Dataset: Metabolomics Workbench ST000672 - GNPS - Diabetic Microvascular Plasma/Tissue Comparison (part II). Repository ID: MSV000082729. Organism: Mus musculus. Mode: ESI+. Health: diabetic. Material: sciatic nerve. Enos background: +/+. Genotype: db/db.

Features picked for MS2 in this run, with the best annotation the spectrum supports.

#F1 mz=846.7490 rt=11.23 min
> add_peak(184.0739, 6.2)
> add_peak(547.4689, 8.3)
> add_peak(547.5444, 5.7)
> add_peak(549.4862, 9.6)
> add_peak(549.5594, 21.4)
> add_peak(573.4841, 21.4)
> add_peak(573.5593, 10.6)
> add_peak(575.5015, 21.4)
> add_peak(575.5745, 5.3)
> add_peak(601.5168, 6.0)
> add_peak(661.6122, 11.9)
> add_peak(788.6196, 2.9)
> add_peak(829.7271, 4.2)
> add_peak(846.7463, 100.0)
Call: Level 3: TG 50:3 | C53H96O6 | [M+NH4]+.
Assigned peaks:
846.7463 precursor
829.7271 C53H97O6+ (loss of NH3)
661.6122 C43H81O4+ (loss of C10H19NO2)
601.5168 C39H69O4+
575.5745 C39H75O2+
575.5015 C37H67O4+
573.5593 C39H73O2+
549.5594 C37H73O2+
549.4862 C35H65O4+
547.5444 C37H71O2+

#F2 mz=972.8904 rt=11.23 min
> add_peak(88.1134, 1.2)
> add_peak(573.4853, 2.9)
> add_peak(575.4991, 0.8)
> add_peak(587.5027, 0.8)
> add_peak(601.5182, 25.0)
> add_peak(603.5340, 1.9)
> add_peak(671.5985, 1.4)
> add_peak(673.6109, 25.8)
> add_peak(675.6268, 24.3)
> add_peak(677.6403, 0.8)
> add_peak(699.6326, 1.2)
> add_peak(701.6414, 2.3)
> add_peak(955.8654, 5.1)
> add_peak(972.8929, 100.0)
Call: triacylglycerol; TG 59:3; C62H114O6; [M+NH4]+.
Assigned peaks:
972.8929 precursor
955.8654 C62H115O6+ (loss of NH3)
701.6414 C46H85O4+
699.6326 C46H83O4+
675.6268 C44H83O4+
673.6109 C44H81O4+
671.5985 C44H79O4+
603.5340 C39H71O4+
601.5182 C39H69O4+
573.4853 C37H65O4+

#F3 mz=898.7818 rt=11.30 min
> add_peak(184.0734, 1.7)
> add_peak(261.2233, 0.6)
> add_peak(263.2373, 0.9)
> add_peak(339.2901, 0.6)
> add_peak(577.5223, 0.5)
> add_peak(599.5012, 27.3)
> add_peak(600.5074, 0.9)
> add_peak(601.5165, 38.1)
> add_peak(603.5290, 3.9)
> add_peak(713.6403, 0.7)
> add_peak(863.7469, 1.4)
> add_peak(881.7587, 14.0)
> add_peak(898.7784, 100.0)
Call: Lipid: TG 54:5 (C57H100O6, [M+NH4]+).
Assigned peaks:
898.7784 precursor
881.7587 C57H101O6+ (loss of NH3)
601.5165 C39H69O4+
599.5012 C39H67O4+

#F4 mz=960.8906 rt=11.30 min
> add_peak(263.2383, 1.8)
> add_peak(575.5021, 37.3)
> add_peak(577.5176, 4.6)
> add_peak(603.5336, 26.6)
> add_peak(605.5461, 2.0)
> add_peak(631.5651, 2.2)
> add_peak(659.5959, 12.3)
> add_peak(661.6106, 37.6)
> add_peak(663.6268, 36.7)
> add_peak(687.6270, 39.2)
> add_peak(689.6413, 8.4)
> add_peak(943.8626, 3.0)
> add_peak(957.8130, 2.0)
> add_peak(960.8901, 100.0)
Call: Level 3: TG 58:2 | C61H114O6 | [M+NH4]+.
Assigned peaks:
960.8901 precursor
689.6413 C45H85O4+
687.6270 C45H83O4+
663.6268 C43H83O4+
661.6106 C43H81O4+
659.5959 C43H79O4+
631.5651 C41H75O4+
603.5336 C39H71O4+
577.5176 C37H69O4+
575.5021 C37H67O4+
263.2383 C18H31O+

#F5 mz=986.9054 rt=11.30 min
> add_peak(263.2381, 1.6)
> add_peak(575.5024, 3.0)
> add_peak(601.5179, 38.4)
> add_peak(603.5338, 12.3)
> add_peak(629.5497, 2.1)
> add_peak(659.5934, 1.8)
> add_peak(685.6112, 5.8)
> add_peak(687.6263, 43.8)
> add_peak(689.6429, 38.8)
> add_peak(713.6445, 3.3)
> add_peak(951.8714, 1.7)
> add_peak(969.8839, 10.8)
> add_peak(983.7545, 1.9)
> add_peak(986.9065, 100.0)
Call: Level 3: TG 60:3 | C63H116O6 | [M+NH4]+.
Assigned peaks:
986.9065 precursor
969.8839 C63H117O6+ (loss of NH3)
713.6445 C47H85O4+
689.6429 C45H85O4+
687.6263 C45H83O4+
685.6112 C45H81O4+
629.5497 C41H73O4+
603.5338 C39H71O4+
601.5179 C39H69O4+
575.5024 C37H67O4+

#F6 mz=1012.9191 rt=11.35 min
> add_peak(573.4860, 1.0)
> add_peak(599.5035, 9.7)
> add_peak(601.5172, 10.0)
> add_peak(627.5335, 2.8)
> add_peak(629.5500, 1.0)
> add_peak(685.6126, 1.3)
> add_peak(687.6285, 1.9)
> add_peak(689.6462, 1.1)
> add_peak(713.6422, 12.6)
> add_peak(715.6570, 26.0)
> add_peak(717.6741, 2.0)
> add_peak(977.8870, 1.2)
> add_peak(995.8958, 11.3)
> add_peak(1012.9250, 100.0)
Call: triacylglycerol; TG 62:4; C65H118O6; [M+NH4]+. Sum composition; the individual chains are not resolved.
Assigned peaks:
1012.9250 precursor
995.8958 C65H119O6+ (loss of NH3)
977.8870 C65H117O5+ (loss of H2O + NH3)
717.6741 C47H89O4+
715.6570 C47H87O4+
713.6422 C47H85O4+
689.6462 C45H85O4+
687.6285 C45H83O4+
685.6126 C45H81O4+
627.5335 C41H71O4+
601.5172 C39H69O4+
599.5035 C39H67O4+

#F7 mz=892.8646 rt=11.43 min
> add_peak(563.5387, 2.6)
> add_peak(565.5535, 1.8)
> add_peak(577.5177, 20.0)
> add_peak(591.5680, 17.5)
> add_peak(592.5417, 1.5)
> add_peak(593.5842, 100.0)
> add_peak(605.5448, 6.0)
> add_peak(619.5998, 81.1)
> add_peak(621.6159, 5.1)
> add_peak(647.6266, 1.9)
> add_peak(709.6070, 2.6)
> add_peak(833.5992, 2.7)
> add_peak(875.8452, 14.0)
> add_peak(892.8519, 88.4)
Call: Best ion formula, uncertain: C57H114NO5+.
Assigned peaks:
875.8452 C57H111O5+ (loss of NH3)
621.6159 C41H81O3+
619.5998 C41H79O3+
593.5842 C39H77O3+
591.5680 C39H75O3+

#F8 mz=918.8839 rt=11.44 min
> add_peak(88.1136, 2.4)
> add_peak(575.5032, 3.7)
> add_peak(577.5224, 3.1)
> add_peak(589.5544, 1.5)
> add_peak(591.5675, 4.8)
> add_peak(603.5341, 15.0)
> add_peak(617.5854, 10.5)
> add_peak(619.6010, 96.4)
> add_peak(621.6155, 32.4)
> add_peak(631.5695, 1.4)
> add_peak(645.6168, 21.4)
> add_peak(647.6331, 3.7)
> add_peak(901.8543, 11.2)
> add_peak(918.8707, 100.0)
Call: Best ion formula, uncertain: C59H116NO5+.
Assigned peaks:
901.8543 C59H113O5+ (loss of NH3)
645.6168 C43H81O3+
621.6155 C41H81O3+
619.6010 C41H79O3+
617.5854 C41H77O3+

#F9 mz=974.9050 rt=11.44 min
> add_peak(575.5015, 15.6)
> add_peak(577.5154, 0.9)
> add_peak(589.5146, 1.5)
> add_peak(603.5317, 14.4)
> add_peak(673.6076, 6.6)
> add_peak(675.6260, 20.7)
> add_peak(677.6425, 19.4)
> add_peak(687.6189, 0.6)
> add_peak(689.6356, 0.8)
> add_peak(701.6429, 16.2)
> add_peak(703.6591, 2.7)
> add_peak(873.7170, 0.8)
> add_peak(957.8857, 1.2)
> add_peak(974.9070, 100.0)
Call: Lipid: TG 59:2 (C62H116O6, [M+NH4]+).
Assigned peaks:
974.9070 precursor
957.8857 C62H117O6+ (loss of NH3)
703.6591 C46H87O4+
701.6429 C46H85O4+
677.6425 C44H85O4+
675.6260 C44H83O4+
603.5317 C39H71O4+
575.5015 C37H67O4+

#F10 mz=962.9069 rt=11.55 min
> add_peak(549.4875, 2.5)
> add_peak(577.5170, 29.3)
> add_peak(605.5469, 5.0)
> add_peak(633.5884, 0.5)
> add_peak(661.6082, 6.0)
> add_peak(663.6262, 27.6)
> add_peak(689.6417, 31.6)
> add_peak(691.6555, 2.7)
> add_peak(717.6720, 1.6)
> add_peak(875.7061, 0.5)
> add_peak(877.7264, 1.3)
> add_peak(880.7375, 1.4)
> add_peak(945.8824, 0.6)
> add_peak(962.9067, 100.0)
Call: [M+NH4]+ of TG 58:1, C61H116O6 (rule-based lipid annotation). Only the total of carbons and double bonds is known.
Assigned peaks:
962.9067 precursor
717.6720 C47H89O4+
689.6417 C45H85O4+
663.6262 C43H83O4+
605.5469 C39H73O4+
577.5170 C37H69O4+
549.4875 C35H65O4+

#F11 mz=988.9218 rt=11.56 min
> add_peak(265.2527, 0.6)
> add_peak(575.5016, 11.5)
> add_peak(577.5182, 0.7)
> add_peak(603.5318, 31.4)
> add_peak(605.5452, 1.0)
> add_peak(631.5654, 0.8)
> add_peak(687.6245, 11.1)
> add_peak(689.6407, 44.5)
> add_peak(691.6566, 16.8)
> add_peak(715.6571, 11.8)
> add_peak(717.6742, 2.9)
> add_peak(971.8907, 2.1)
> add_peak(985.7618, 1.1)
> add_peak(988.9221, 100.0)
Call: [M+NH4]+ of TG 60:2, C63H118O6 (rule-based lipid annotation).
Assigned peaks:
988.9221 precursor
717.6742 C47H89O4+
715.6571 C47H87O4+
691.6566 C45H87O4+
689.6407 C45H85O4+
603.5318 C39H71O4+
575.5016 C37H67O4+

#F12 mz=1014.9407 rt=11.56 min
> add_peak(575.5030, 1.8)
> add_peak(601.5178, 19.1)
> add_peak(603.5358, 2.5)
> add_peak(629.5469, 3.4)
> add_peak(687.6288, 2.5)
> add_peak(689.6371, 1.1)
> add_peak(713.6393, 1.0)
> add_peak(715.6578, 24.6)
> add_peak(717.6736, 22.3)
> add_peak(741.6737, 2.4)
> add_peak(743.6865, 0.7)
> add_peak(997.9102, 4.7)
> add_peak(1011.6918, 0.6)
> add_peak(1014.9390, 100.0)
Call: Lipid: TG 62:3 (C65H120O6, [M+NH4]+).
Assigned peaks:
1014.9390 precursor
997.9102 C65H121O6+ (loss of NH3)
741.6737 C49H89O4+
717.6736 C47H89O4+
715.6578 C47H87O4+
687.6288 C45H83O4+
629.5469 C41H73O4+
603.5358 C39H71O4+
601.5178 C39H69O4+
575.5030 C37H67O4+

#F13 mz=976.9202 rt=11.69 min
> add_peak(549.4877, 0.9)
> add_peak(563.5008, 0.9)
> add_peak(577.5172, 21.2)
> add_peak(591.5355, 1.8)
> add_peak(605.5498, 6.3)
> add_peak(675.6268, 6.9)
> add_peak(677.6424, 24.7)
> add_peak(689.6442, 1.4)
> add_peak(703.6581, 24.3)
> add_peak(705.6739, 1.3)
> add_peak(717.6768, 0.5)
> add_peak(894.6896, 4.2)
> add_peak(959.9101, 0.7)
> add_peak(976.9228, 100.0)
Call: [M+NH4]+ of TG 59:1, C62H118O6 (rule-based lipid annotation). Only the total of carbons and double bonds is known.
Assigned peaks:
976.9228 precursor
705.6739 C46H89O4+
703.6581 C46H87O4+
689.6442 C45H85O4+
677.6424 C44H85O4+
675.6268 C44H83O4+
605.5498 C39H73O4+
591.5355 C38H71O4+
577.5172 C37H69O4+

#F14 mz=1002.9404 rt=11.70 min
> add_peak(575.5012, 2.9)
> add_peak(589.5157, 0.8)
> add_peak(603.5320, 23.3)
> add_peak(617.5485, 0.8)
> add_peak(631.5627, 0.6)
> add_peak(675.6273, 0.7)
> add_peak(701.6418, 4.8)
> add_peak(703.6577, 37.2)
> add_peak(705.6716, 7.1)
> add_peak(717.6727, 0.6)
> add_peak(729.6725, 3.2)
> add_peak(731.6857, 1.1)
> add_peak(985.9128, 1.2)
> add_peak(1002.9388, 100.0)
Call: [M+NH4]+ of TG 61:2, C64H120O6 (rule-based lipid annotation).
Assigned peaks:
1002.9388 precursor
729.6725 C48H89O4+
705.6716 C46H89O4+
703.6577 C46H87O4+
701.6418 C46H85O4+
603.5320 C39H71O4+
575.5012 C37H67O4+

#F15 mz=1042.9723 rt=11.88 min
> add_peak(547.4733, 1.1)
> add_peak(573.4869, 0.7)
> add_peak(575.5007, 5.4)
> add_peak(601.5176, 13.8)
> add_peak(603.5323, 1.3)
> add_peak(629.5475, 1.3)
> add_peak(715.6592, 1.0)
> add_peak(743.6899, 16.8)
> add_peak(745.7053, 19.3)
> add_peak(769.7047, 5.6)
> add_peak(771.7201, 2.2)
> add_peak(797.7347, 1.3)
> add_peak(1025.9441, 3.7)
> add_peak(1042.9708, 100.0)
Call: Best ion formula, uncertain: C67H128NO6+.
Assigned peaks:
1042.9708 precursor
1025.9441 C67H125O6+ (loss of NH3)
797.7347 C53H97O4+
771.7201 C51H95O4+
769.7047 C51H93O4+
745.7053 C49H93O4+
743.6899 C49H91O4+
715.6592 C47H87O4+
629.5475 C41H73O4+
603.5323 C39H71O4+
601.5176 C39H69O4+
575.5007 C37H67O4+

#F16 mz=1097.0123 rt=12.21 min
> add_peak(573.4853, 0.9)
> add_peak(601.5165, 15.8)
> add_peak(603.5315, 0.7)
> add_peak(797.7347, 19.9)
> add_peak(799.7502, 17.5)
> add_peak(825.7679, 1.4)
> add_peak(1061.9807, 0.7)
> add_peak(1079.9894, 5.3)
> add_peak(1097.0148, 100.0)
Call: C71H134NO6+; most likely C71H130O6 as [M+NH4]+. No structure assigned. Likely class: Glycerolipids. (p = 0.98).
Assigned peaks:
1097.0148 precursor
1079.9894 C71H131O6+ (loss of NH3)
825.7679 C55H101O4+
799.7502 C53H99O4+
797.7347 C53H97O4+

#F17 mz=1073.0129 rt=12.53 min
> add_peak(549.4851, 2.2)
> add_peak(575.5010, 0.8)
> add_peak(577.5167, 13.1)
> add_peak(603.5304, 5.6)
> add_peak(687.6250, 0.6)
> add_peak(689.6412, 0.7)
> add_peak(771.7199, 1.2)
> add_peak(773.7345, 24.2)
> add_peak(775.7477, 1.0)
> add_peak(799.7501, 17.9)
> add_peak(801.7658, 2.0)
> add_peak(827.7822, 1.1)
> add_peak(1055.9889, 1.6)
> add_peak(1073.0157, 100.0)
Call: Best ion formula, uncertain: C69H134NO6+.
Assigned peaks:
1073.0157 precursor
1055.9889 C69H131O6+ (loss of NH3)
827.7822 C55H103O4+
801.7658 C53H101O4+
799.7501 C53H99O4+
773.7345 C51H97O4+
771.7199 C51H95O4+

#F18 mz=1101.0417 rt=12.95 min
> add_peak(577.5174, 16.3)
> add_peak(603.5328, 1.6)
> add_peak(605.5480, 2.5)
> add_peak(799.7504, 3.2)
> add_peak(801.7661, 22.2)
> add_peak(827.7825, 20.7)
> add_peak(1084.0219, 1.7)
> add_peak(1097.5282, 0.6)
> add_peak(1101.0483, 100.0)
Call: Best ion formula, uncertain: C71H138NO6+.
Assigned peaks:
1101.0483 precursor
1084.0219 C71H135O6+ (loss of NH3)
827.7825 C55H103O4+
801.7661 C53H101O4+
799.7504 C53H99O4+

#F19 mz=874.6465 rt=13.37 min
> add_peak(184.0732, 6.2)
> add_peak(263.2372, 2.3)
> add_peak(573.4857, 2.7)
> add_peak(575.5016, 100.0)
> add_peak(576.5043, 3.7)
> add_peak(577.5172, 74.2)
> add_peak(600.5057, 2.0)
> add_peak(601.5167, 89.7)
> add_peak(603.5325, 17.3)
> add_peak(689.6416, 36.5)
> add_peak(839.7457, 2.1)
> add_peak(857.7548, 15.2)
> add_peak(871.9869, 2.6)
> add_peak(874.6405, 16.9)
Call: PS 42:1, C48H92NO10P, [M+H]+; phosphatidylserine by its class-specific fragments.
Assigned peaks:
603.5325 C39H71O4+
601.5167 C39H69O4+
577.5172 C37H69O4+
575.5016 C37H67O4+

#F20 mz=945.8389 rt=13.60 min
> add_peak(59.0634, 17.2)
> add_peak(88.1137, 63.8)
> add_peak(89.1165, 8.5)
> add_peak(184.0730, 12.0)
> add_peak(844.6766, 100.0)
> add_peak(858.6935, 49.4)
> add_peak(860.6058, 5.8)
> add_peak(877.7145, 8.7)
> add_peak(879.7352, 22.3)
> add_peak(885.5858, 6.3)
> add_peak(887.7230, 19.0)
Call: Unassigned.

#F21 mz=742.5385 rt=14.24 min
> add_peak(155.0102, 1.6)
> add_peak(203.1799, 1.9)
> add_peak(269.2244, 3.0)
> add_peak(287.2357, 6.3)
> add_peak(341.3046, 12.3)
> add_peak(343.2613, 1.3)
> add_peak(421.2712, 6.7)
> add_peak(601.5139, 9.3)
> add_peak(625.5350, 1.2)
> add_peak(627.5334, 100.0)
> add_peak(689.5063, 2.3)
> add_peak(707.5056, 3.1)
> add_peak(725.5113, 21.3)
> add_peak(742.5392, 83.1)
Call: Composition C41H77NO8P+; not identified further. Likely class: Glycerophospholipids. (p = 0.95).
Assigned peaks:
742.5392 precursor
725.5113 C41H74O8P+ (loss of NH3)
421.2712 C21H42O6P+
341.3046 C21H41O3+
287.2357 C20H31O+

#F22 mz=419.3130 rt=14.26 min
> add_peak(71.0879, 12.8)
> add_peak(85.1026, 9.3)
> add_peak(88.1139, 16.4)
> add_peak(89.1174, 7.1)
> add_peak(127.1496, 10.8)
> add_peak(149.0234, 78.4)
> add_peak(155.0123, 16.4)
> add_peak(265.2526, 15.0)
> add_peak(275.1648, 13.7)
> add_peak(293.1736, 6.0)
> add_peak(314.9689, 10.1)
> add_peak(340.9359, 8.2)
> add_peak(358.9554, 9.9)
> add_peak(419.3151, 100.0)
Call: Composition C26H43O4+; not identified further. Likely class: Benzene and substituted derivatives. (p = 0.99).
Assigned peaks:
419.3151 precursor
293.1736 C17H25O4+ (loss of C9H18)
275.1648 C17H23O3+ (loss of C9H20O)
265.2526 C18H33O+ (loss of C8H10O3)
149.0234 C8H5O3+
Candidates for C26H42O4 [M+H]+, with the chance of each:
Diisononyl phthalate, CC(C)CCCCCCOC(=O)c1ccccc1C(=O)OCCCCCCC(C)C, p=0.23
bis(3,4,4-trimethylhexyl) benzene-1,2-dicarboxylate, CCC(C)(C)C(C)CCOC(=O)c1ccccc1C(=O)OCCC(C)C(C)(C)CC, p=0.06
bis(4,6-dimethylheptyl) benzene-1,2-dicarboxylate, CC(C)CC(C)CCCOC(=O)c1ccccc1C(=O)OCCCC(C)CC(C)C, p=0.06
bis(4,5-dimethylheptyl) benzene-1,2-dicarboxylate, CCC(C)C(C)CCCOC(=O)c1ccccc1C(=O)OCCCC(C)C(C)CC, p=0.05
bis(5-ethylheptyl) benzene-1,2-dicarboxylate, CCC(CC)CCCCOC(=O)c1ccccc1C(=O)OCCCCC(CC)CC, p=0.04
other, p=0.56

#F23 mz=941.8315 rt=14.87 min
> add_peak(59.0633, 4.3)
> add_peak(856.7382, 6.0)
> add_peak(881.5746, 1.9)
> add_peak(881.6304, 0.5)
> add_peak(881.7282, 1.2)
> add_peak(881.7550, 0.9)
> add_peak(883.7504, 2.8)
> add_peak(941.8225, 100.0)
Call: Unknown.

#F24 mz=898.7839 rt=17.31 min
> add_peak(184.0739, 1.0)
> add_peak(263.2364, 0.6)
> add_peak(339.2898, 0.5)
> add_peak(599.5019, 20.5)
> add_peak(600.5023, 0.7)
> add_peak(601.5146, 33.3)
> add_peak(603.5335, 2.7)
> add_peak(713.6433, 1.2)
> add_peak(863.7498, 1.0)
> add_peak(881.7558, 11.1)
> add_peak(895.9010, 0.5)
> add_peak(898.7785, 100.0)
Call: Lipid: TG 54:5 (C57H100O6, [M+NH4]+).
Assigned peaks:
898.7785 precursor
881.7558 C57H101O6+ (loss of NH3)
603.5335 C39H71O4+
599.5019 C39H67O4+

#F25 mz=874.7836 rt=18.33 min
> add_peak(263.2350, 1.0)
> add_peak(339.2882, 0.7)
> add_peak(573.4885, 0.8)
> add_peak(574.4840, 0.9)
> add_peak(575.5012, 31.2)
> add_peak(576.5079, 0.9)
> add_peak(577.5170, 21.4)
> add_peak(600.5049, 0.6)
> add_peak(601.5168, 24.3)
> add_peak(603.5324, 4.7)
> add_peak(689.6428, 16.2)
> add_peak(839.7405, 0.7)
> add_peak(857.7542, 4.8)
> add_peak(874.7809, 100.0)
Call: Level 3: TG 52:3 | C55H100O6 | [M+NH4]+.
Assigned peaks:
874.7809 precursor
689.6428 C45H85O4+ (loss of C10H19NO2)
603.5324 C39H71O4+
601.5168 C39H69O4+
577.5170 C37H69O4+
575.5012 C37H67O4+
